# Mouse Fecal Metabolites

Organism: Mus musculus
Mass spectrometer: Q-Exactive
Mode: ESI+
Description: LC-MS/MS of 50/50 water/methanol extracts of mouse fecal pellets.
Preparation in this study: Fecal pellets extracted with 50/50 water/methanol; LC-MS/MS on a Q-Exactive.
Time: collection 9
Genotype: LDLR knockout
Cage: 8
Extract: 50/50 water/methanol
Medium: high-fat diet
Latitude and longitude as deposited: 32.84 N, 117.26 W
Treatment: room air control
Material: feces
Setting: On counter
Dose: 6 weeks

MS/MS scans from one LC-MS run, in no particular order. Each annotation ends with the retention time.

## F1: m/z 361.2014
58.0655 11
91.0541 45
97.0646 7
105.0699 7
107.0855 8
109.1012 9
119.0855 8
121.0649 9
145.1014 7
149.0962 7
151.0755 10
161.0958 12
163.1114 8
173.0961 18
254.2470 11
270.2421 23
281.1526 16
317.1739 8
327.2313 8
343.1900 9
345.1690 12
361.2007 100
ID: Ion formula C21H29O5+; adduct and structure open. Confidence 0.99. Retention 3.5 min.
Peaks:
- 91.0541: C7H7+
- 97.0646: C6H9O+
- 105.0699: C8H9+
- 107.0855: C8H11+
- 109.1012: C8H13+
- 119.0855: C9H11+
- 121.0649: C8H9O+
- 145.1014: C11H13+
- 149.0962: C10H13O+
- 151.0755: C9H11O2+
- 161.0958: C11H13O+
- 163.1114: C11H15O+
- 173.0961: C12H13O+
- 281.1526: C19H21O2+ loss of C2H8O3
- 317.1739: C19H25O4+ loss of C2H4O
- 343.1900: C21H27O4+ loss of H2O
- 345.1690: C20H25O5+ loss of CH4
- 361.2007: C21H29O5+ (precursor)
Possible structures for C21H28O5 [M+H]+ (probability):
- 6% CC12OCC3OC4=C5CC=C6CC(O)C(O)CC6(C)C5CCC4(CO1)C32
- 3% CC12CCC(=O)C=C1CCC1C2C(O)CC2(C)C1CC1OC12C(=O)CO
- 3% Aldosterone, CC12CCC(=O)C=C1CCC1C2C(O)CC2(C=O)C(C(=O)CO)CCC12
- 88% other

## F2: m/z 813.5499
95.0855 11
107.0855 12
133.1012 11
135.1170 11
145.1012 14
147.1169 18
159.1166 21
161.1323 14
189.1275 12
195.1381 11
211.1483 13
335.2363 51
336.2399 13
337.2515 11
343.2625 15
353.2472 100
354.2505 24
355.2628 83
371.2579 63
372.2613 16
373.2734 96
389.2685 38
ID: Ion formula C48H77O10+; adduct and structure open. Class: Steroids and steroid derivatives. Confidence 0.92. Retention 4.3 min.
Peaks:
- 95.0855: C7H11+
- 107.0855: C8H11+
- 133.1012: C10H13+
- 135.1170: C10H15+
- 145.1012: C11H13+
- 147.1169: C11H15+
- 159.1166: C12H15+
- 161.1323: C12H17+
- 189.1275: C13H17O+
- 195.1381: C12H19O2+
- 211.1483: C16H19+
- 335.2363: C24H31O+
- 337.2515: C24H33O+
- 343.2625: C23H35O2+
- 353.2472: C24H33O2+
- 355.2628: C24H35O2+
- 371.2579: C24H35O3+
- 373.2734: C24H37O3+
- 389.2685: C24H37O4+

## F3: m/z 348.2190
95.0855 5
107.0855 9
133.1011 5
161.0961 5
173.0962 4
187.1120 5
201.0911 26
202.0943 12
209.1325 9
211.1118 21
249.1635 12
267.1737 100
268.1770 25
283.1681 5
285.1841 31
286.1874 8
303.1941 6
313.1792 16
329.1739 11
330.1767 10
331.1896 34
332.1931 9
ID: C20H30NO4+; most likely C20H26O4 as [M+NH4]+. No structure assigned. Confidence 0.97. Retention 3.5 min.
Peaks:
- 95.0855: C7H11+
- 107.0855: C8H11+
- 133.1011: C10H13+
- 161.0961: C11H13O+
- 173.0962: C12H13O+
- 187.1120: C13H15O+
- 201.0911: C13H13O2+
- 249.1635: C19H21+ loss of CH9NO4
- 267.1737: C19H23O+ loss of CH7NO3
- 283.1681: C19H23O2+ loss of CH7NO2
- 285.1841: C19H25O2+ loss of CH5NO2
- 303.1941: C19H27O3+ loss of CH3NO
- 313.1792: C20H25O3+ loss of H2O + NH3
- 331.1896: C20H27O4+ loss of NH3
Possible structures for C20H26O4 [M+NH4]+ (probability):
- 12% 15-Hydroxy-7-oxodehydroabietic acid, CC(C)(O)c1ccc2c(c1)C(=O)CC1C(C)(C(=O)O)CCCC21C
- 5% C=C1C(=O)C23CCC4C(C)(C(=O)O)CCCC4(C)C2=CCC1(O)C3
- 4% C=C1C(=O)C23CCC4C5(C)CCCC4(OC5=O)C2(C)CCC1(O)C3
- 79% other

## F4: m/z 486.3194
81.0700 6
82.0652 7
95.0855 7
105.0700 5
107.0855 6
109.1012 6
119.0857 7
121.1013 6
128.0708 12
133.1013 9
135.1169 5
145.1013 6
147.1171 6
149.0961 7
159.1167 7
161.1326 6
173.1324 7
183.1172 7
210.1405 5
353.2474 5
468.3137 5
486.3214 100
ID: Ion formula C29H44NO5+; adduct and structure open. Confidence 0.98. Retention 4.0 min.
Peaks:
- 81.0700: C6H9+
- 82.0652: C5H8N+
- 95.0855: C7H11+
- 105.0700: C8H9+
- 107.0855: C8H11+
- 109.1012: C8H13+
- 119.0857: C9H11+
- 121.1013: C9H13+
- 128.0708: C6H10NO2+
- 133.1013: C10H13+
- 135.1169: C10H15+
- 145.1013: C11H13+
- 147.1171: C11H15+
- 149.0961: C10H13O+
- 159.1167: C12H15+
- 161.1326: C12H17+
- 173.1324: C13H17+
- 183.1172: C14H15+
- 210.1405: C16H18+•
- 353.2474: C24H33O2+
- 468.3137: C29H42NO4+ loss of H2O
- 486.3214: C29H44NO5+ (precursor)

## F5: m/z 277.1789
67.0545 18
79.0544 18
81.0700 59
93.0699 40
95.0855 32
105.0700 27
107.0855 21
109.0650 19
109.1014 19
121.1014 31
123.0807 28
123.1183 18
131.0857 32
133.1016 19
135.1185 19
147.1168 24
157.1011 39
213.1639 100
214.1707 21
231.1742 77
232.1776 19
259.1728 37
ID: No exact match. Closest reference: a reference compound, C=C1CCC2C(C)(C(=O)O)CCCC2(C)C1CCC(=CCO)CO ([M+H-H2O]+ 319.2268), shifted by -42.0470 (-C3H6). 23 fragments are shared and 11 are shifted. Ion formula C17H25O3+. The link is tentative. Retention 3.6 min.
Peaks:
- 67.0545: C5H7+
- 79.0544: C6H7+
- 81.0700: C6H9+
- 93.0699: C7H9+
- 95.0855: C7H11+
- 105.0700: C8H9+
- 107.0855: C8H11+
- 109.0650: C7H9O+
- 109.1014: C8H13+
- 121.1014: C9H13+
- 123.0807: C8H11O+
- 131.0857: C10H11+
- 133.1016: C10H13+
- 147.1168: C11H15+
- 157.1011: C12H13+
- 213.1639: C16H21+ loss of CH2O2 + H2O
- 231.1742: C16H23O+ loss of CH2O2

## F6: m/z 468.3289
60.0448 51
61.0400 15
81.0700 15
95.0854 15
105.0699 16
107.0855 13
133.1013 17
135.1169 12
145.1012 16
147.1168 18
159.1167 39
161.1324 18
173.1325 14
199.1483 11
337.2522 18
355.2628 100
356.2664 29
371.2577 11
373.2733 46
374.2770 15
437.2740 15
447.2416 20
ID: Ion formula C26H46NO6+; adduct and structure open. Confidence 0.91. Retention 4.1 min.
Peaks:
- 81.0700: C6H9+
- 95.0854: C7H11+
- 105.0699: C8H9+
- 107.0855: C8H11+
- 133.1013: C10H13+
- 135.1169: C10H15+
- 145.1012: C11H13+
- 147.1168: C11H15+
- 159.1167: C12H15+
- 161.1324: C12H17+
- 173.1325: C13H17+
- 199.1483: C15H19+
- 337.2522: C24H33O+
- 355.2628: C24H35O2+
- 371.2577: C24H35O3+ loss of C2H11NO3
- 373.2733: C24H37O3+ loss of C2H9NO3

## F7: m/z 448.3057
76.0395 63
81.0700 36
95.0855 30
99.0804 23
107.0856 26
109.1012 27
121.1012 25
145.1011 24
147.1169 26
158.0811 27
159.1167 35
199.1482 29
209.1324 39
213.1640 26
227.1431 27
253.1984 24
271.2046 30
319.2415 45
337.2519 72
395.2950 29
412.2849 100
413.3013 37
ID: Ion formula C26H42NO5+; adduct and structure open. Class: Steroids and steroid derivatives. Confidence 1.00. Retention 3.5 min.
Peaks:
- 76.0395: C2H6NO2+
- 81.0700: C6H9+
- 95.0855: C7H11+
- 99.0804: C6H11O+
- 107.0856: C8H11+
- 109.1012: C8H13+
- 121.1012: C9H13+
- 145.1011: C11H13+
- 147.1169: C11H15+
- 158.0811: C7H12NO3+
- 159.1167: C12H15+
- 199.1482: C15H19+
- 209.1324: C16H17+
- 213.1640: C16H21+
- 227.1431: C16H19O+
- 271.2046: C19H27O+
- 319.2415: C24H31+
- 337.2519: C24H33O+
- 412.2849: C26H38NO3+ loss of 2 H2O

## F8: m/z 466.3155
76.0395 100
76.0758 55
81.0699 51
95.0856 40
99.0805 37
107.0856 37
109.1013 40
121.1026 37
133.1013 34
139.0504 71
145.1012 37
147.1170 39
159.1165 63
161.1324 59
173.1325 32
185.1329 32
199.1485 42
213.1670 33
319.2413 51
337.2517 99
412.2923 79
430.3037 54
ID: glycocholic acid, CC(CCC(=O)NCC(=O)O)C1CCC2C3C(O)CC4CC(O)CCC4(C)C3CC(O)C12C or a close isomer (C26H43NO6, [M+H]+). Confidence 0.91. Retention 3.5 min.
Peaks:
- 76.0395: C2H6NO2+
- 76.0758: C3H10NO+
- 81.0699: C6H9+
- 95.0856: C7H11+
- 99.0805: C6H11O+
- 107.0856: C8H11+
- 109.1013: C8H13+
- 133.1013: C10H13+
- 145.1012: C11H13+
- 147.1170: C11H15+
- 159.1165: C12H15+
- 161.1324: C12H17+
- 173.1325: C13H17+
- 185.1329: C14H17+
- 199.1485: C15H19+
- 319.2413: C24H31+
- 337.2517: C24H33O+
Possible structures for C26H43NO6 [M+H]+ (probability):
- 50% glycocholic acid, CC(CCC(=O)NCC(=O)O)C1CCC2C3C(O)CC4CC(O)CCC4(C)C3CC(O)C12C
- 7% CC(CCC(=O)NCC(=O)O)C1CCC2C3(O)CCC4CC(O)CCC4(C)C3CC(O)C12C
- 6% glycohyocholic acid, CC(CCC(=O)NCC(=O)O)C1CCC2C3C(O)C(O)C4CC(O)CCC4(C)C3CCC12C
- 37% other

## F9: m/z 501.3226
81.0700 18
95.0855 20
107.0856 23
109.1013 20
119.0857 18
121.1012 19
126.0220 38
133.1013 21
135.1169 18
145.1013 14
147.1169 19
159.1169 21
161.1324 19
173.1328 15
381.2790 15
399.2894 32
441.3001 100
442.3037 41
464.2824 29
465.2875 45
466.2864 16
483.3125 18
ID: Ion formula C30H45O6+; adduct and structure open. Confidence 0.99. Retention 4.1 min.
Peaks:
- 81.0700: C6H9+
- 95.0855: C7H11+
- 107.0856: C8H11+
- 109.1013: C8H13+
- 119.0857: C9H11+
- 121.1012: C9H13+
- 133.1013: C10H13+
- 135.1169: C10H15+
- 145.1013: C11H13+
- 147.1169: C11H15+
- 159.1169: C12H15+
- 161.1324: C12H17+
- 173.1328: C13H17+
- 381.2790: C26H37O2+
- 399.2894: C26H39O3+
- 441.3001: C28H41O4+ loss of C2H4O2
- 483.3125: C30H43O5+ loss of H2O

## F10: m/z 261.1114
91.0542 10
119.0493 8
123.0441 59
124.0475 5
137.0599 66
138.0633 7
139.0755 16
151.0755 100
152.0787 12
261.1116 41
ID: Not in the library, but it fragments like Dendrophenol (COc1cc(CCc2cc(OC)c(O)c(OC)c2)ccc1O) offset by -44.0262 = -C2H4O. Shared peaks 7, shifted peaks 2. Formula C15H16O4, [M+H]+. Treat the relationship as a lead only. Retention 3.5 min.
Peaks:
- 91.0542: C7H7+
- 119.0493: C8H7O+
- 123.0441: C7H7O2+
- 137.0599: C8H9O2+
- 151.0755: C9H11O2+
- 261.1116: C15H17O4+ (precursor)
